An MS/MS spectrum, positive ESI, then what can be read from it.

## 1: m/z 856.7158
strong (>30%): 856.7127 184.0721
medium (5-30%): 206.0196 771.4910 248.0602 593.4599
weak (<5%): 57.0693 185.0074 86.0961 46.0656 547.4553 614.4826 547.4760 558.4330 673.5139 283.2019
Lipid: PC O-42:2 (C50H98NO7P, [M+H]+).
Assigned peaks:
856.7127: C50H99NO7P+ (precursor)
206.0196: C6H9NO5P+
184.0721: C5H15NO4P+
86.0961: C5H12N+
57.0693: C4H9+

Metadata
Species: Homo sapiens
Mass spectrometer: 6545 Q-TOF LC/MS
Study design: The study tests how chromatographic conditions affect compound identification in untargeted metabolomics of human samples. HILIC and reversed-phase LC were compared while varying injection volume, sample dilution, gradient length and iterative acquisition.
Project: Metabolomics Workbench ST001753 - GNPS Modifying Chromatography Conditions for Improved Unknown Feature Identification in Untargeted Metabolomics
